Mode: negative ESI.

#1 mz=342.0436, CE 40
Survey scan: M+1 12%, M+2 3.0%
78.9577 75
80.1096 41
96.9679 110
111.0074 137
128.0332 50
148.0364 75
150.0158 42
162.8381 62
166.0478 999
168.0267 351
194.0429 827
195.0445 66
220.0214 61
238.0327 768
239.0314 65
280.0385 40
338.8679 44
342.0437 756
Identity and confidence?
C11H13NNaO10-; most likely C11H15NO10 as [M+Na-2H]-. No structure assigned. Class: Carboxylic acids and derivatives. Another ion of the same compound would help confirm this. Retention 1.1 min.
Peak assignments: 342.0437 C11H13NNaO10- precursor; 220.0214 C8H7NNaO5-; 194.0429 C7H9NNaO4-; 168.0267 C5H7NNaO4-; 166.0478 C6H9NNaO3-; 150.0158 C5H5NNaO3-; 148.0364 C6H7NNaO2-; 111.0074 C5H3O3-

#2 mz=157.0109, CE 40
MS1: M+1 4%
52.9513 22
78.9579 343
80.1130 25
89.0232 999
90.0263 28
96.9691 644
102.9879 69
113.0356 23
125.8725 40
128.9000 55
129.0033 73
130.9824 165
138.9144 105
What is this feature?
No confident match or formula. Retention 1.2 min.

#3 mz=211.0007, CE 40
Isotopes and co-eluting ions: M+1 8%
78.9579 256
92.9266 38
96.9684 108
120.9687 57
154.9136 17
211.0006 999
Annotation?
C5H8O7P-; most likely C5H9O7P as [M-H]-. No structure assigned. Retention 1.3 min.
Peak assignments: 211.0006 C5H8O7P- precursor; 120.9687 C2H2O4P- (loss of C3H6O3); 96.9684 H2O4P-; 78.9579 O3P-
Ranked candidates for C5H9O7P [M-H]-: O=P1(O)OC2OCC(O)C(O)C2O1: 0.23; O=P1(O)OC2OC(CO)C(O)C2O1: 0.16; none of these: 0.61

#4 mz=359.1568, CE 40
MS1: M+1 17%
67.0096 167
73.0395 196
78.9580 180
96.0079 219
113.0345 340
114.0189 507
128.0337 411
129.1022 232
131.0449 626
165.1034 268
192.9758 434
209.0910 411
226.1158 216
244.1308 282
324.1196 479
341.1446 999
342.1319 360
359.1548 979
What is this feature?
C14H23N4O7-; most likely C14H24N4O7 as [M-H]-. No structure assigned. Retention 1.4 min.
Peak assignments: 359.1548 C14H23N4O7- precursor; 341.1446 C14H21N4O6- (loss of H2O); 209.0910 C10H13N2O3-; 131.0449 C4H7N2O3-; 129.1022 C6H13N2O-; 128.0337 C5H6NO3-; 114.0189 C4H4NO3-; 113.0345 C4H5N2O2-; 96.0079 C4H2NO2-; 73.0395 C2H5N2O-
Ranked candidates for C14H24N4O7 [M-H]-: Asp-Leu-Asn, CC(C)CC(NC(=O)C(N)CC(=O)O)C(=O)NC(CC(N)=O)C(=O)O: 0.11; Asp-Ile-Asn, CCC(C)C(NC(=O)C(N)CC(=O)O)C(=O)NC(CC(N)=O)C(=O)O: 0.08; none of these: 0.81

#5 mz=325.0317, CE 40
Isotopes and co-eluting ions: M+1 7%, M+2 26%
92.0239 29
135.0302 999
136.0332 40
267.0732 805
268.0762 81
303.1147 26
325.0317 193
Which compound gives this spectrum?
The ion is C10H11ClN4NaO5-. Another ion of the same compound would help confirm this. Retention 1.4 min.
Peak assignments: 325.0317 C10H11ClN4NaO5- precursor; 135.0302 C5H3N4O-

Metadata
Organism: Homo sapiens
MS platform: Thermo Q Exactive HF-X Orbitrap
Study design: Untargeted metabolomics of ferroptosis-resistant gastric cancer cells (SNU-668, Erastin-resistant) with ESRP1 knocked down by shRNA versus non-targeting control shRNA. The study asks how loss of ESRP1 changes cell metabolism.
Preparation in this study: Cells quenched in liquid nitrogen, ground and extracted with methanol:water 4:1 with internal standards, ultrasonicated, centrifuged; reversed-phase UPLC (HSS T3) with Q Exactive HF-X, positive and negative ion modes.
Method: negative ion mode
Strain: SNU-668 Erastin-resistant
Material: gastric cancer cells
Genotype: non-targeting control shRNA
Title: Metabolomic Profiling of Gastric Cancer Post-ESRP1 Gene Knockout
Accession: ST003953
